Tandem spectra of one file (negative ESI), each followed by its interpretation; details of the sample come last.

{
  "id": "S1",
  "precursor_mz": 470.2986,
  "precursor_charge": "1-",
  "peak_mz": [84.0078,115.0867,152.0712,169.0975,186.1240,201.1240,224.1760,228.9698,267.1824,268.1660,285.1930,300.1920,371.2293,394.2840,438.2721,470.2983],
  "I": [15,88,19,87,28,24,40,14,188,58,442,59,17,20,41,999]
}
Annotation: Likely formula C22H41N5O6 ([M-H]-, ion C22H40N5O6-). Likely class: Polypeptides. tR 1.0 min. CE 25.

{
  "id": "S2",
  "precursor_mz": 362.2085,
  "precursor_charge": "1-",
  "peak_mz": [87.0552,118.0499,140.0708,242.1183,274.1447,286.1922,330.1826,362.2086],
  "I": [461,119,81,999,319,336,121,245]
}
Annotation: Ion formula C19H28N3O4-; adduct and structure open. tR 1.1 min. CE 25.

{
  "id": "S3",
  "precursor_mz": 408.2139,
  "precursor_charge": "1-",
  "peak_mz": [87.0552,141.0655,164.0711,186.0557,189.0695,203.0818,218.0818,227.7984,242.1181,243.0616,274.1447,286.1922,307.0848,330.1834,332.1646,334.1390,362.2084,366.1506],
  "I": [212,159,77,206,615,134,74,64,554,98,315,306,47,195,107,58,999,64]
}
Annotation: Ion formula C20H30N3O6-; adduct and structure open. This ion alone may not settle the call. tR 1.1 min. CE 25.

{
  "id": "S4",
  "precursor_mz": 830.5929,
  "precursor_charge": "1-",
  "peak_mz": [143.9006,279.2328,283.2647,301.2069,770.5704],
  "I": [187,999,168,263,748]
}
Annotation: Fragments are those of a phosphatidylcholine. Mass fits PC 18:0_18:2, C44H84NO8P, as [M+HCOO]-. tR 0.3 min. CE 25.

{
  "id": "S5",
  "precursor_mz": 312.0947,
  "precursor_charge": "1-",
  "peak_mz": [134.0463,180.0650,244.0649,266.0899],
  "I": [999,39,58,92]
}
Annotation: Ion formula C11H14N5O6-; adduct and structure open. Likely class: Purine nucleosides. tR 1.0 min. CE 25.

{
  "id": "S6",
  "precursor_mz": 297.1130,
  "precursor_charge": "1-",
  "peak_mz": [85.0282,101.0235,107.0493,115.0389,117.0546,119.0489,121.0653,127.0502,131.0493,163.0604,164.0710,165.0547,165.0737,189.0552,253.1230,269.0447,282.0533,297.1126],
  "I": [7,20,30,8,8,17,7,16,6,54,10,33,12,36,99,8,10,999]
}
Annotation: C18H18O4, seen as [M-H]-; assigned to Enterolactone, O=C1OCC(Cc2cccc(O)c2)C1Cc1cccc(O)c1. Likely class: Furanoid lignans. tR 1.0 min. CE 25.
Possible structures for C18H18O4 [M-H]- (probability): Enterolactone, O=C1OCC(Cc2cccc(O)c2)C1Cc1cccc(O)c1 0.92 | not listed 0.08

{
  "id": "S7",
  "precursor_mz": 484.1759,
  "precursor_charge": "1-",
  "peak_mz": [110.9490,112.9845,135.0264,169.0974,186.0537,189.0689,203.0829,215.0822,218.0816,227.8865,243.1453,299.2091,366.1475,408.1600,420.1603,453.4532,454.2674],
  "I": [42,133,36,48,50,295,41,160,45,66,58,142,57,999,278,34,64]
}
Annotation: Ion formula C21H30N3O8S-; adduct and structure open. Likely class: Polypeptides. tR 1.1 min. CE 25.

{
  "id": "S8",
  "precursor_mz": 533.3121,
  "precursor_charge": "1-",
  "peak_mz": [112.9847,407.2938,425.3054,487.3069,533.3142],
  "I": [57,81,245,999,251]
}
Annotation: Ion formula C30H45O8-; adduct and structure open. tR 1.1 min. CE 25.

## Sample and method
Source: Mus musculus
Instrument: Thermo Q Exactive Plus Orbitrap
Preparation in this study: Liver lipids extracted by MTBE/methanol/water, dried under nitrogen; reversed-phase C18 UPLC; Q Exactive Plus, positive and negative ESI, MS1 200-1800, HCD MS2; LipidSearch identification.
Material: liver
Genotype: wild type
Method: negative mode, reversed phase C18
Treatment: 24 h fasting, no NAC
Sample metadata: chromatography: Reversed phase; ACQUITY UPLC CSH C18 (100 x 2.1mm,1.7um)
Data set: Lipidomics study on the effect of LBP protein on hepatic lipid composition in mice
